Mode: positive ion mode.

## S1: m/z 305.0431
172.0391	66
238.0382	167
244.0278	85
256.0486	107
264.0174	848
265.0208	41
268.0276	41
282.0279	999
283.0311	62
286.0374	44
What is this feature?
Unassigned. RT 93 s.

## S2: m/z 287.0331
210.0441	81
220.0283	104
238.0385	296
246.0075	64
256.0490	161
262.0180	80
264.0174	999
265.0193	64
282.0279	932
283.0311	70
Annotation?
Not annotated. RT 93 s.

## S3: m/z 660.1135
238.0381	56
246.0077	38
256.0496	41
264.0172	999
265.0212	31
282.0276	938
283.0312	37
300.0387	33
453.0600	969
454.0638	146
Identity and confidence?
Unknown. RT 96 s.

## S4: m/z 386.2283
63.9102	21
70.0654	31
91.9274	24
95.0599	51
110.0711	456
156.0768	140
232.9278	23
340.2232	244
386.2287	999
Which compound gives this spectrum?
Tentative composition C18H32N3O6+. Likely class: Carboxylic acids and derivatives. RT 100 s.
Fragment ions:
  m/z 386.2287 C18H32N3O6+ precursor
  m/z 340.2232 C17H30N3O4+ (CH2O2 lost)
  m/z 156.0768 C6H10N3O2+
  m/z 110.0711 C5H8N3+
  m/z 95.0599 C5H7N2+
  m/z 70.0654 C4H8N+

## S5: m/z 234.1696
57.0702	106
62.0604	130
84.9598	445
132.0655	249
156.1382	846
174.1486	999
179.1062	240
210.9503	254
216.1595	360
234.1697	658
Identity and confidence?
C11H24NO4+; most likely C11H23NO4 as [M+H]+. No structure assigned. Likely class: Carboxylic acids and derivatives. RT 107 s.
Fragment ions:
  m/z 234.1697 C11H24NO4+ precursor
  m/z 216.1595 C11H22NO3+ (H2O lost)
  m/z 174.1486 C9H20NO2+ (C2H4O2 lost)
  m/z 156.1382 C9H18NO+ (C2H6O3 lost)
  m/z 132.0655 C5H10NO3+ (C6H14O lost)
  m/z 62.0604 C2H8NO+ (C9H16O3 lost)
  m/z 57.0702 C4H9+ (C7H15NO4 lost)

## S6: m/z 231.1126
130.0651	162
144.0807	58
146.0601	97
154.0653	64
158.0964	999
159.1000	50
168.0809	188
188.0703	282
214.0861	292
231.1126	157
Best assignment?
C13H14N2O2, seen as [M+H]+. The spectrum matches Tetrahydroharman-3-carboxylic acid, C1(C)NC(C(=O)O)Cc2c1[nH]c1ccccc21 (MSI level 2). A positional isomer or stereoisomer could give the same spectrum. RT 109 s.
Fragment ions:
  m/z 231.1126 C13H15N2O2+ precursor
  m/z 214.0861 C13H12NO2+ (NH3 lost)
  m/z 188.0703 C11H10NO2+ (C2H5N lost)
  m/z 168.0809 C12H10N+ (CH5NO2 lost)
  m/z 158.0964 C11H12N+ (C2H3NO2 lost)
  m/z 154.0653 C11H8N+ (C2H7NO2 lost)
  m/z 146.0601 C9H8NO+ (C4H7NO lost)
  m/z 144.0807 C10H10N+ (C3H5NO2 lost)
  m/z 130.0651 C9H8N+ indolylmethyl (quinolinium)

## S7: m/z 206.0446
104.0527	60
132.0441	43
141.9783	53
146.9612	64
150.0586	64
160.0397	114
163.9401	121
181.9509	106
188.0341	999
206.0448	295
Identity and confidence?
C10H8NO4+; most likely C10H7NO4 as [M+H]+. No structure assigned. RT 111 s.
Fragment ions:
  m/z 206.0448 C10H8NO4+ precursor
  m/z 188.0341 C10H6NO3+ (H2O lost)
  m/z 160.0397 C9H6NO2+ (CH2O2 lost)
  m/z 132.0441 C8H6NO+ (C2H2O3 lost)

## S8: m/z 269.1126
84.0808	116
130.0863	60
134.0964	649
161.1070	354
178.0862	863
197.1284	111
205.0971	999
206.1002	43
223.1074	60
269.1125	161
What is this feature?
C12H17N2O5+; most likely C12H16N2O5 as [M+H]+. No structure assigned. Likely class: Carboxylic acids and derivatives. RT 112 s.
Fragment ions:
  m/z 269.1125 C12H17N2O5+ precursor
  m/z 223.1074 C11H15N2O3+ (CH2O2 lost)
  m/z 205.0971 C11H13N2O2+ (CH2O2 + H2O lost)
  m/z 197.1284 C10H17N2O2+ (C2O3 lost)
  m/z 178.0862 C10H12NO2+ (C2H5NO3 lost)
  m/z 161.1070 C10H13N2+ (C2H4O5 lost)
  m/z 134.0964 C9H12N+ (C3H5NO5 lost)
  m/z 130.0863 C6H12NO2+ (C6H5NO3 lost)
  m/z 84.0808 C5H10N+ (C7H7NO5 lost)
Possible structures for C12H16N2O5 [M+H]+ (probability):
  0.18 NC(CCCCn1c(C=O)ccc1C(=O)O)C(=O)O (in silico)
  0.82 other

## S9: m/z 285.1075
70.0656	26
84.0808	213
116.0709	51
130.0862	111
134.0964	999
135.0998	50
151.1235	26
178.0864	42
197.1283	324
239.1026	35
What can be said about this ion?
C12H17N2O6+ fits the precursor and fragments; [M+H]+ of C12H16N2O6. Structure not assigned. RT 114 s.
Fragment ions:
  m/z 197.1283 C10H17N2O2+ (C2O4 lost)
  m/z 178.0864 C10H12NO2+ (C2H5NO4 lost)
  m/z 134.0964 C9H12N+ (C3H5NO6 lost)
  m/z 130.0862 C6H12NO2+ (C6H5NO4 lost)
  m/z 116.0709 C5H10NO2+ (C7H7NO4 lost)
  m/z 84.0808 C5H10N+

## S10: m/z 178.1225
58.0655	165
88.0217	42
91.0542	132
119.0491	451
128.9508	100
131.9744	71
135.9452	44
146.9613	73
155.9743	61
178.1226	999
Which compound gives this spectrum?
The ion is C11H16NO+. RT 116 s.
Fragment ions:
  m/z 178.1226 C11H16NO+ precursor
  m/z 119.0491 C8H7O+ (C3H9N lost)
  m/z 91.0542 C7H7+ (C4H9NO lost)
  m/z 58.0655 C3H8N+ (C8H8O lost)
Possible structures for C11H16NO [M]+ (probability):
  0.28 (2-formylphenyl)methyl-trimethylazanium, C[N+](C)(C)Cc1ccccc1C=O
  0.17 trimethyl(phenacyl)azanium, C[N+](C)(C)CC(=O)c1ccccc1
  0.11 (3-formylphenyl)methyl-trimethylazanium, C[N+](C)(C)Cc1cccc(C=O)c1
  0.07 (4-formylphenyl)methyl-trimethylazanium, C[N+](C)(C)Cc1ccc(C=O)cc1
  0.37 other

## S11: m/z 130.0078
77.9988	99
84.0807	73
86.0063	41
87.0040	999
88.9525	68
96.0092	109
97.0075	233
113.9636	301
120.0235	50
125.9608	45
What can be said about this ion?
No annotation. RT 118 s.

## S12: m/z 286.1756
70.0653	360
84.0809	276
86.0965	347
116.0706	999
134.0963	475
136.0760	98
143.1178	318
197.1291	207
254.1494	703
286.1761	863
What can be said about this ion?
C13H24N3O4+; most likely C13H23N3O4 as [M+H]+. No structure assigned. Likely class: Carboxylic acids and derivatives. RT 120 s.
Fragment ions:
  m/z 286.1761 C13H24N3O4+ precursor
  m/z 254.1494 C12H20N3O3+ (CH4O lost)
  m/z 197.1291 C10H17N2O2+ (C3H7NO2 lost)
  m/z 143.1178 C7H15N2O+ (C6H9NO3 lost)
  m/z 136.0760 C8H10NO+ (C5H14N2O3 lost)
  m/z 134.0963 C9H12N+ (C4H12N2O4 lost)
  m/z 116.0706 C5H10NO2+ (C8H14N2O2 lost)
  m/z 86.0965 C5H12N+
  m/z 84.0809 C5H10N+
  m/z 70.0653 C4H8N+
Possible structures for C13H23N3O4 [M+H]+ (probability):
  0.24 Gly-Ile-Pro, CCC(C)C(NC(=O)CN)C(=O)N1CCCC1C(=O)O
  0.76 other

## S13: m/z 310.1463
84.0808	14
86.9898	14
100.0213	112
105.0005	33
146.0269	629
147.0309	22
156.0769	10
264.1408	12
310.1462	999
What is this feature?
Formula C16H23NO3S ([M+H]+), rings plus double bonds: 6. No structure assigned. RT 122 s.
Fragment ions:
  m/z 310.1462 C16H24NO3S+ precursor
  m/z 146.0269 C5H8NO2S+ (C11H16O lost)
  m/z 105.0005 C3H5O2S+
  m/z 100.0213 C4H6NS+

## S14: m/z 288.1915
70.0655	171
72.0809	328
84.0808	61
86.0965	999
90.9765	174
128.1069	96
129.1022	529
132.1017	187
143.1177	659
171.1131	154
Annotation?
C13H26N3O4+; most likely C13H25N3O4 as [M+H]+. No structure assigned. RT 123 s.
Fragment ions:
  m/z 171.1131 C8H15N2O2+ (C5H11NO2 lost)
  m/z 143.1177 C7H15N2O+ (C6H11NO3 lost)
  m/z 132.1017 C6H14NO2+ (C7H12N2O2 lost)
  m/z 129.1022 C6H13N2O+ (C7H13NO3 lost)
  m/z 128.1069 C7H14NO+ (C6H12N2O3 lost)
  m/z 86.0965 C5H12N+
  m/z 84.0808 C5H10N+
  m/z 72.0809 C4H10N+
  m/z 70.0655 C4H8N+
Possible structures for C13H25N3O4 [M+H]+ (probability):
  0.23 Gly-Ile-Val, CCC(C)C(NC(=O)CN)C(=O)NC(C(=O)O)C(C)C
  0.07 Gly-Leu-Val, CC(C)CC(NC(=O)CN)C(=O)NC(C(=O)O)C(C)C
  0.70 other

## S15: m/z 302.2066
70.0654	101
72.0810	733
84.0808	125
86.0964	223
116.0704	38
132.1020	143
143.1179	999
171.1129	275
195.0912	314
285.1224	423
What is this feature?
C14H28N3O4+; most likely C14H27N3O4 as [M+H]+. No structure assigned. RT 125 s.
Fragment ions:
  m/z 171.1129 C8H15N2O2+ (C6H13NO2 lost)
  m/z 143.1179 C7H15N2O+ (C7H13NO3 lost)
  m/z 132.1020 C6H14NO2+ (C8H14N2O2 lost)
  m/z 86.0964 C5H12N+
  m/z 84.0808 C5H10N+
  m/z 72.0810 C4H10N+
  m/z 70.0654 C4H8N+
Possible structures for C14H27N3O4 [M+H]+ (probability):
  0.17 Ala-Val-Ile, CCC(C)C(NC(=O)C(NC(=O)C(C)N)C(C)C)C(=O)O
  0.12 Ala-Val-Leu, CC(C)CC(NC(=O)C(NC(=O)C(C)N)C(C)C)C(=O)O
  0.71 other

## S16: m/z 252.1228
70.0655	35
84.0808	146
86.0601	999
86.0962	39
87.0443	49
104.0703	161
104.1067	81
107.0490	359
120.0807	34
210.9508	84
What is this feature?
C13H18NO4+; most likely C13H17NO4 as [M+H]+. No structure assigned. RT 128 s.
Fragment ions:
  m/z 107.0490 C7H7O+ (C6H11NO3 lost)
  m/z 104.1067 C5H14NO+ (C8H4O3 lost)
  m/z 104.0703 C4H10NO2+ (C9H8O2 lost)
  m/z 87.0443 C4H7O2+ (C9H11NO2 lost)
  m/z 86.0601 C4H8NO+ (C9H10O3 lost)
  m/z 84.0808 C5H10N+ (C8H8O4 lost)
Possible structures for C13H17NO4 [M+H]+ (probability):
  0.21 O=C(O)CCCNC(=O)CCc1ccc(O)cc1 (in silico)
  0.79 other

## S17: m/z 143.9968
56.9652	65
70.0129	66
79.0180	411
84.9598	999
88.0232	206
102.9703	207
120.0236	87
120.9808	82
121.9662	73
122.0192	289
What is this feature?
Not annotated. RT 129 s.

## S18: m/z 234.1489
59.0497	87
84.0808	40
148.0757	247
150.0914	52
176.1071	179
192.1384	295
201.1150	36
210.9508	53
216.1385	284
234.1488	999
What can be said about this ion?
The ion is C14H20NO2+. RT 131 s.
Fragment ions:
  m/z 234.1488 C14H20NO2+ precursor
  m/z 216.1385 C14H18NO+ (H2O lost)
  m/z 201.1150 C13H15NO+•
  m/z 192.1384 C12H18NO+ (C2H2O lost)
  m/z 176.1071 C11H14NO+ (C3H6O lost)
  m/z 150.0914 C9H12NO+ (C5H8O lost)
  m/z 148.0757 C9H10NO+ (C5H10O lost)
  m/z 84.0808 C5H10N+ (C9H10O2 lost)
  m/z 59.0497 C3H7O+ (C11H13NO lost)

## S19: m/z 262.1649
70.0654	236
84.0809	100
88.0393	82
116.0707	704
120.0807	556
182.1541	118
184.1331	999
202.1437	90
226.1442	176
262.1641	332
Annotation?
C12H24NO5+; most likely C12H23NO5 as [M+H]+. No structure assigned. RT 131 s.
Fragment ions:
  m/z 262.1641 C12H24NO5+ precursor
  m/z 226.1442 C12H20NO3+ (2 H2O lost)
  m/z 202.1437 C10H20NO3+ (C2H4O2 lost)
  m/z 184.1331 C10H18NO2+ (C2H6O3 lost)
  m/z 182.1541 C11H20NO+ (CH4O4 lost)
  m/z 120.0807 C8H10N+ (C4H14O5 lost)
  m/z 116.0707 C5H10NO2+ (C7H14O3 lost)
  m/z 88.0393 C3H6NO2+ (C9H18O3 lost)
  m/z 84.0809 C5H10N+ (C7H14O5 lost)
  m/z 70.0654 C4H8N+ (C8H16O5 lost)

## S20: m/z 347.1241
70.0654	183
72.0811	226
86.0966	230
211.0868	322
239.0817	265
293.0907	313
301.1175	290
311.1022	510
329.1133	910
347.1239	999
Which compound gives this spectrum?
C17H19N2O6+; most likely C17H18N2O6 as [M+H]+. No structure assigned. RT 133 s.
Fragment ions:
  m/z 347.1239 C17H19N2O6+ precursor
  m/z 329.1133 C17H17N2O5+ (H2O lost)
  m/z 311.1022 C17H15N2O4+ (2 H2O lost)
  m/z 301.1175 C16H17N2O4+ (CH2O2 lost)
  m/z 293.0907 C17H13N2O3+ (3 H2O lost)
  m/z 239.0817 C14H11N2O2+ (C3H8O4 lost)
  m/z 211.0868 C13H11N2O+ (C4H8O5 lost)
  m/z 86.0966 C5H12N+
  m/z 72.0811 C4H10N+
  m/z 70.0654 C4H8N+
Possible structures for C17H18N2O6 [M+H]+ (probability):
  0.13 O=C(O)c1cc2c([nH]c3ccccc32)c(C(O)CC(O)C(O)CO)n1 (in silico)
  0.04 O=C(O)C(O)CC(O)C(O)C(O)c1nccc2c1[nH]c1ccccc12 (in silico)
  0.83 other

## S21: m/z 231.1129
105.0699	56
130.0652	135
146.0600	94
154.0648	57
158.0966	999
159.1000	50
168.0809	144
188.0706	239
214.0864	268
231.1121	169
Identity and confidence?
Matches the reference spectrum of Tetrahydroharman-3-carboxylic acid. Formula C13H14N2O2, ion [M+H]+, structure [nH]1c2c(c3ccccc13)CC(C(=O)O)NC2C. RT 133 s.
Fragment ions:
  m/z 231.1121 C13H15N2O2+ precursor
  m/z 214.0864 C13H12NO2+ (NH3 lost)
  m/z 188.0706 C11H10NO2+ (C2H5N lost)
  m/z 168.0809 C12H10N+ (CH5NO2 lost)
  m/z 158.0966 C11H12N+ (C2H3NO2 lost)
  m/z 154.0648 C11H8N+ (C2H7NO2 lost)
  m/z 146.0600 C9H8NO+ (C4H7NO lost)
  m/z 130.0652 C9H8N+ indolylmethyl (quinolinium)

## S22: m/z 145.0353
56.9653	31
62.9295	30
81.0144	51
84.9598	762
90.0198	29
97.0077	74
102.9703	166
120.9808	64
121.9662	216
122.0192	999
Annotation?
No annotation. RT 134 s.

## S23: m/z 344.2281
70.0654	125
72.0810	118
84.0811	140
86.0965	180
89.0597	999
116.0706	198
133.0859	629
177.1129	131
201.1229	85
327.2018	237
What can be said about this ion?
[M+NH4]+ of C14H30O8: heptaethylene glycol, OCCOCCOCCOCCOCCOCCOCCO. Likely class: Organooxygen compounds. RT 135 s.
Fragment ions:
  m/z 327.2018 C14H31O8+ (NH3 lost)
  m/z 177.1129 C8H17O4+ from *CCOCCOCCOCCO
  m/z 133.0859 C6H13O3+ from *CCOCCOCCO
  m/z 89.0597 C4H9O2+ from *CCOCCO
Possible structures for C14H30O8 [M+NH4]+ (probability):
  0.91 heptaethylene glycol, OCCOCCOCCOCCOCCOCCOCCO
  0.09 other

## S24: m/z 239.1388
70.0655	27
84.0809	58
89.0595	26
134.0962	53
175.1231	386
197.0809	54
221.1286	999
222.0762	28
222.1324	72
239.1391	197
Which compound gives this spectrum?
The ion is C12H19N2O3+. RT 135 s.
Fragment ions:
  m/z 239.1391 C12H19N2O3+ precursor
  m/z 221.1286 C12H17N2O2+ (H2O lost)
  m/z 175.1231 C11H15N2+ (CH2O2 + H2O lost)
  m/z 134.0962 C9H12N+ (C3H7NO3 lost)
  m/z 84.0809 C5H10N+ (C7H9NO3 lost)

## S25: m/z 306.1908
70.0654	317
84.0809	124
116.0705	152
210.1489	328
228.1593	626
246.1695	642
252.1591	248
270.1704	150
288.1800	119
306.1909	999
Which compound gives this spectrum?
C14H28NO6+; most likely C14H27NO6 as [M+H]+. No structure assigned. RT 136 s.
Fragment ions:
  m/z 306.1909 C14H28NO6+ precursor
  m/z 288.1800 C14H26NO5+ (H2O lost)
  m/z 270.1704 C14H24NO4+ (2 H2O lost)
  m/z 252.1591 C14H22NO3+ (3 H2O lost)
  m/z 246.1695 C12H24NO4+ (C2H4O2 lost)
  m/z 228.1593 C12H22NO3+ (C2H6O3 lost)
  m/z 210.1489 C12H20NO2+ (C2H8O4 lost)
  m/z 116.0705 C5H10NO2+ (C9H18O4 lost)
  m/z 84.0809 C5H10N+
  m/z 70.0654 C4H8N+

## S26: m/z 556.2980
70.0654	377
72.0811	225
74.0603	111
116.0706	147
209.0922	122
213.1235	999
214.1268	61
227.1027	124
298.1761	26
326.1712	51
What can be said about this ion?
C25H42N5O9+; most likely C25H41N5O9 as [M+H]+. No structure assigned. Likely class: Polypeptides. RT 138 s.
Fragment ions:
  m/z 326.1712 C15H24N3O5+
  m/z 227.1027 C10H15N2O4+
  m/z 213.1235 C10H17N2O3+
  m/z 209.0922 C10H13N2O3+
  m/z 116.0706 C5H10NO2+
  m/z 74.0603 C3H8NO+
  m/z 72.0811 C4H10N+
  m/z 70.0654 C4H8N+
Possible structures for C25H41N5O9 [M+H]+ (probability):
  0.20 CC(=O)NC(C(=O)NC(C(=O)NC(C(=O)N1CCCC1C(=O)N1CCCC1C(=O)O)C(C)C)C(C)O)C(C)O (in silico)
  0.80 other

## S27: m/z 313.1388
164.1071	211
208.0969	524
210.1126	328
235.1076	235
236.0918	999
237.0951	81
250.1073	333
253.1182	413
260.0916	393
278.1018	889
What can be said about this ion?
The ion is C14H21N2O6+. Likely class: Carboxylic acids and derivatives. RT 139 s.
Fragment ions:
  m/z 278.1018 C14H16NO5+ (H2O + NH3 lost)
  m/z 260.0916 C14H14NO4+ (2 H2O + NH3 lost)
  m/z 253.1182 C12H17N2O4+ (C2H4O2 lost)
  m/z 250.1073 C13H16NO4+ (CH5NO2 lost)
  m/z 236.0918 C12H14NO4+ (C2H7NO2 lost)
  m/z 235.1076 C12H15N2O3+ (C2H6O3 lost)
  m/z 210.1126 C11H16NO3+ (C3H5NO3 lost)
  m/z 208.0969 C11H14NO3+ (C3H7NO3 lost)
  m/z 164.1071 C10H14NO+ (C4H7NO5 lost)

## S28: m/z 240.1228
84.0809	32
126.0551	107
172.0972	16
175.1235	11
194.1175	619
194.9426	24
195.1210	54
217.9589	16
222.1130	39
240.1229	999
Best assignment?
C12H18NO4+; most likely C12H17NO4 as [M+H]+. No structure assigned. Likely class: Carboxylic acids and derivatives. RT 140 s.
Fragment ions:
  m/z 240.1229 C12H18NO4+ precursor
  m/z 222.1130 C12H16NO3+ (H2O lost)
  m/z 194.1175 C11H16NO2+ (CH2O2 lost)
  m/z 126.0551 C6H8NO2+ (C6H10O2 lost)
  m/z 84.0809 C5H10N+ (C7H8O4 lost)

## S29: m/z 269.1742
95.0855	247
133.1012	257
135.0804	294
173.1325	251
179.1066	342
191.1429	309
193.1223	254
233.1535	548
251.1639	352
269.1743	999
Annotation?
The ion is C15H25O4+. RT 141 s.
Fragment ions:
  m/z 269.1743 C15H25O4+ precursor
  m/z 251.1639 C15H23O3+ (H2O lost)
  m/z 233.1535 C15H21O2+ (2 H2O lost)
  m/z 193.1223 C12H17O2+ (C3H8O2 lost)
  m/z 191.1429 C13H19O+ (C2H6O3 lost)
  m/z 179.1066 C11H15O2+ (C4H10O2 lost)
  m/z 173.1325 C13H17+ (C2H8O4 lost)
  m/z 135.0804 C9H11O+ (C6H14O3 lost)
  m/z 133.1012 C10H13+ (C5H12O4 lost)
  m/z 95.0855 C7H11+ (C8H14O4 lost)

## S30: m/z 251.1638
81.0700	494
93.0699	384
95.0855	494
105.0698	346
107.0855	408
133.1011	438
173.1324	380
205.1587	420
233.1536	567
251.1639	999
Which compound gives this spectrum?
The ion is C15H23O3+. RT 141 s.
Fragment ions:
  m/z 251.1639 C15H23O3+ precursor
  m/z 233.1536 C15H21O2+ (H2O lost)
  m/z 205.1587 C14H21O+ (CH2O2 lost)
  m/z 173.1324 C13H17+ (C2H6O3 lost)
  m/z 133.1011 C10H13+ (C5H10O3 lost)
  m/z 107.0855 C8H11+ (C7H12O3 lost)
  m/z 105.0698 C8H9+ (C7H14O3 lost)
  m/z 95.0855 C7H11+ (C8H12O3 lost)
  m/z 93.0699 C7H9+ (C8H14O3 lost)
  m/z 81.0700 C6H9+ (C9H14O3 lost)

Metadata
Organism or sample type: Mus musculus
Mass spectrometer: Q Exactive
Preparation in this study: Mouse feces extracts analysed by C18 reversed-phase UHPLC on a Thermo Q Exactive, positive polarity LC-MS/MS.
Medium: normal chow diet
Genotype: wild type
Material: feces
Dataset: SEED - Fpr1
